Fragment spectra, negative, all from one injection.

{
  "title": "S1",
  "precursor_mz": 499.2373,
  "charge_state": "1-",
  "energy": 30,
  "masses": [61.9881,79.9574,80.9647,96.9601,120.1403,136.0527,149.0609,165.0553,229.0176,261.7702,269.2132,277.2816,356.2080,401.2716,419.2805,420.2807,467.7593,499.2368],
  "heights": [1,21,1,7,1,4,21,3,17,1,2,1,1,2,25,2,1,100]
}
Ion formula C25H39O8S-; adduct and structure open. Confidence 0.99. tR 12.0 min.

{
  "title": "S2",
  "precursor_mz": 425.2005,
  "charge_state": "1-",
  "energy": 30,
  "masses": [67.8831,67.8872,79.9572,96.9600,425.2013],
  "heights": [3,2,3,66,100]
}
Likely formula C22H34O6S ([M-H]-, ion C22H33O6S-). Confidence 0.95. tR 12.0 min.

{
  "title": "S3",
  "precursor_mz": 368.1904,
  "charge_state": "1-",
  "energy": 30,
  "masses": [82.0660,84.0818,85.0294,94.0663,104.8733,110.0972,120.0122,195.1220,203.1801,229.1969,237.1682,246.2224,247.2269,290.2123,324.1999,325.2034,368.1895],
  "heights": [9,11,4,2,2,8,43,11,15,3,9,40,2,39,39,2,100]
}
Likely formula C19H31NO4S ([M-H]-, ion C19H30NO4S-). Confidence 0.96. tR 12.1 min.
Ranked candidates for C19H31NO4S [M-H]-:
- CC(=CCCC(C)=CCNC(CS)C(=O)O)CCC=C(C)CC(=O)O 18%
- none of these 82%

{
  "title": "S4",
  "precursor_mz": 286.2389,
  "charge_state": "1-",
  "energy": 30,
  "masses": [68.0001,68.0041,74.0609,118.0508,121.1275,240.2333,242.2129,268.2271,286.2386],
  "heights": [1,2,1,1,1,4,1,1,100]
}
Ion formula C16H32NO3-; adduct and structure open. Confidence 1.00. tR 12.1 min.

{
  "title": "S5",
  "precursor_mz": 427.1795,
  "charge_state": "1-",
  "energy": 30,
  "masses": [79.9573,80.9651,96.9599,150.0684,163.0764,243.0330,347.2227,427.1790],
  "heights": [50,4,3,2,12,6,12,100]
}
Likely formula C21H32O7S ([M-H]-, ion C21H31O7S-). Confidence 0.98. tR 12.1 min.
Ranked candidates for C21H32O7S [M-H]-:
- Cc1c(C)c2c(c(C)c1OS(=O)(=O)O)CCC(C)(CCCC(C)CCC(=O)O)O2 (in silico) 19%
- none of these 81%

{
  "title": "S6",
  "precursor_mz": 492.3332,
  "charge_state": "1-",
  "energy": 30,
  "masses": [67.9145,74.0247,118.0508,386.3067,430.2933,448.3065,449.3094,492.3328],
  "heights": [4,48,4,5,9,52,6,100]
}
Likely formula C28H47NO6 ([M-H]-, ion C28H46NO6-). Likely class: Steroids and steroid derivatives. Confidence 0.99. tR 12.1 min.
Ranked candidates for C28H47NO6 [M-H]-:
- Thr-UDCA, CC(O)C(NC(=O)CCC(C)C1CCC2C3C(O)CC4CC(O)CCC4(C)C3CCC12C)C(=O)O 11%
- Thr-HDCA, CC(O)C(NC(=O)CCC(C)C1CCC2C3CC(O)C4CC(O)CCC4(C)C3CCC12C)C(=O)O (in silico) 3%
- none of these 86%

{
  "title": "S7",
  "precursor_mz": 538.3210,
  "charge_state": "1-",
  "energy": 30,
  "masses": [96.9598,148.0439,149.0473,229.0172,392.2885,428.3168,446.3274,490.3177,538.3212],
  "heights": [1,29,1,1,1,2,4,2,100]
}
Formula C29H49NO6S, ion [M-H]-. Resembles Met-CA (CSCCC(NC(=O)CCC(C)C1CCC2C3C(O)CC4CC(O)CCC4(C)C3CC(O)C12C)C(=O)O) but not peak for peak; possibly an isomer. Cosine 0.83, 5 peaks. tR 12.2 min.

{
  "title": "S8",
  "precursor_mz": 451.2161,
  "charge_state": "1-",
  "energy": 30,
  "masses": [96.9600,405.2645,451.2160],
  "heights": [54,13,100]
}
Likely formula C24H36O6S ([M-H]-, ion C24H35O6S-). Likely class: Steroids and steroid derivatives. Confidence 0.92. tR 12.2 min.

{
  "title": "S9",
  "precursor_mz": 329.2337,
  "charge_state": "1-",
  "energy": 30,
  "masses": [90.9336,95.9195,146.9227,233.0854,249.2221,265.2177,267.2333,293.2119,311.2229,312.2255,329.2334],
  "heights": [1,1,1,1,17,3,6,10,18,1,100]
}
Likely formula C18H34O5 ([M-H]-, ion C18H33O5-). Likely class: Fatty Acyls. Confidence 0.98. tR 12.2 min.

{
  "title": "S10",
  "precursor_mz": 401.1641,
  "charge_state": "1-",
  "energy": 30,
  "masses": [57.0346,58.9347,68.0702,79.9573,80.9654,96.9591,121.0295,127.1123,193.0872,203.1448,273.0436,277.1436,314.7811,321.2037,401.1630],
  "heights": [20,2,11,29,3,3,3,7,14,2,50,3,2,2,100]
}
Ion formula probably C19H29O7S-. Confidence 0.61. tR 12.2 min.

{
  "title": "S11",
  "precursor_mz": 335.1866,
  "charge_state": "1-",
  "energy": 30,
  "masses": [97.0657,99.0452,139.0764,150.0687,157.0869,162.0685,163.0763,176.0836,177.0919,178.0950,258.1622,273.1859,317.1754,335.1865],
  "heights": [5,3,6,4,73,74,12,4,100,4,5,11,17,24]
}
Ion formula C19H27O5-; adduct and structure open. Confidence 1.00. tR 12.2 min.

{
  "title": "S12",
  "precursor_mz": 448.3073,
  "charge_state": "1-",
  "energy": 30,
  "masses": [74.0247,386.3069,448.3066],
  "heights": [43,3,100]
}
[M-H]- of C26H43NO5: Glycoursodeoxycholic acid, CC(CCC(=O)NCC(=O)O)C1CCC2C3C(O)CC4CC(O)CCC4(C)C3CCC12C, or an isomer much like it. Likely class: Steroids and steroid derivatives. Confidence 0.95. tR 12.3 min.
Ranked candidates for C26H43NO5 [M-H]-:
- glycodeoxycholic acid, CC(CCC(=O)NCC(=O)O)C1CCC2C3CCC4CC(O)CCC4(C)C3CC(O)C12C 30%
- Glycoursodeoxycholic acid, CC(CCC(=O)NCC(=O)O)C1CCC2C3C(O)CC4CC(O)CCC4(C)C3CCC12C 14%
- Glycohyodeoxycholic acid, CC(CCC(=O)NCC(=O)O)C1CCC2C3CC(O)C4CC(O)CCC4(C)C3CCC12C 7%
- none of these 49%

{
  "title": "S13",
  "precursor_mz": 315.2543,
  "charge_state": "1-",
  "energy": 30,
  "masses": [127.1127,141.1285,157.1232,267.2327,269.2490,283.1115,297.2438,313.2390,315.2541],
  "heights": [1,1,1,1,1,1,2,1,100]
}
Ion formula C18H35O4-; adduct and structure open. Likely class: Fatty Acyls. Confidence 1.00. tR 12.3 min.

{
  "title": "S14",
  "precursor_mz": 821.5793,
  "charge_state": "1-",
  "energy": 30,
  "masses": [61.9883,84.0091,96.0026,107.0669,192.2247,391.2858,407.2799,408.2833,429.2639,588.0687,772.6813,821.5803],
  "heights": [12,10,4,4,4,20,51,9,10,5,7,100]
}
No annotation. tR 12.3 min.

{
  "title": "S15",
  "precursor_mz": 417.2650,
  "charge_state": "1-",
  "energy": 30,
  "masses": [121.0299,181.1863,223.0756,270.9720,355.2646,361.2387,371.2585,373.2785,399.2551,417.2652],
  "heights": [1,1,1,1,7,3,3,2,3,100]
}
Ion formula C25H37O5-; adduct and structure open. Confidence 1.00. tR 12.3 min.

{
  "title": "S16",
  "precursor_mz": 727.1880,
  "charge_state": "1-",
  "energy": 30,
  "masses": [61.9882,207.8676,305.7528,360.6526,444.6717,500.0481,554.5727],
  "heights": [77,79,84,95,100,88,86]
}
Unknown. tR 12.3 min.

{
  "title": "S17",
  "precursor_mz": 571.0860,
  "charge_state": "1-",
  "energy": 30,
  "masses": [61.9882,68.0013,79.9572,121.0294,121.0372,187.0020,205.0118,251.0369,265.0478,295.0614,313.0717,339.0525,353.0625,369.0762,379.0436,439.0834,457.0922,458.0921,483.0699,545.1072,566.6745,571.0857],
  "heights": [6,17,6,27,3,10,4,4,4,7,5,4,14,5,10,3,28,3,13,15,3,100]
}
Ion formula C28H20NaO12-; adduct and structure open. Another ion of the same compound would help confirm this. Confidence 0.92. tR 12.4 min.

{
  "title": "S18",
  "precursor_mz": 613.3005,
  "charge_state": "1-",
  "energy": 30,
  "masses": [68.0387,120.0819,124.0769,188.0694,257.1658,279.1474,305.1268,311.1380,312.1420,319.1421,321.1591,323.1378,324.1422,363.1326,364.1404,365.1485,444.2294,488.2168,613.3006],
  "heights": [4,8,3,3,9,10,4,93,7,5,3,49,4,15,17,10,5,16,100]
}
Likely formula C33H44N4O6 ([M+Na-2H]-, ion C33H42N4NaO6-). Likely class: Tetrapyrroles and derivatives. Another ion of the same compound would help confirm this. Confidence 0.92. tR 12.4 min.

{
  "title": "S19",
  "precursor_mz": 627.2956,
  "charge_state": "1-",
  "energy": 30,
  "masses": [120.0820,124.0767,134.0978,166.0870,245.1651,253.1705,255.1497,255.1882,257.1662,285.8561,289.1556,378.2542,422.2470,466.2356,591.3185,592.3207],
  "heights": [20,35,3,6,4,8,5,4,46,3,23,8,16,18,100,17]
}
Likely formula C33H44N4O6 ([M+Cl]-, ion C33H44ClN4O6-). Likely class: Tetrapyrroles and derivatives. Confidence 0.94. tR 12.4 min.
Ranked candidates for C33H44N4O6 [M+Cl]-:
- CCC1=C(C)C(Cc2[nH]c(Cc3[nH]c(C=C4NC(=O)C(C)C4CC)c(C)c3CCC(=O)O)c(CCC(=O)O)c2C)NC1=O 24%
- CCC1=C(C)C(Cc2[nH]c(Cc3[nH]c(CC4NC(=O)C(CC)=C4C)c(C)c3CCC(=O)O)c(CCC(=O)O)c2C)NC1=O 4%
- none of these 72%

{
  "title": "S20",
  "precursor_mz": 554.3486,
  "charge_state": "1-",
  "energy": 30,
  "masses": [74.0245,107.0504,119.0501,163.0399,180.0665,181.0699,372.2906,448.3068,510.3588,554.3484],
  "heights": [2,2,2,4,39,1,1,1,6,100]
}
[M-H]- of C33H49NO6: Tyr-DCA, CC(CCC(=O)NC(Cc1ccc(O)cc1)C(=O)O)C1CCC2C3CCC4CC(O)CCC4(C)C3CC(O)C12C, or an isomer much like it. Likely class: Steroids and steroid derivatives. Confidence 0.99. tR 12.4 min.
Ranked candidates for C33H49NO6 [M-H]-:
- Tyr-DCA, CC(CCC(=O)NC(Cc1ccc(O)cc1)C(=O)O)C1CCC2C3CCC4CC(O)CCC4(C)C3CC(O)C12C 8%
- Tyr-CDCA, CC(CCC(=O)NC(Cc1ccc(O)cc1)C(=O)O)C1CCC2C3C(O)CC4CC(O)CCC4(C)C3CCC12C 4%
- none of these 88%

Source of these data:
Instrument: Thermo Scientific Q Exactive Plus
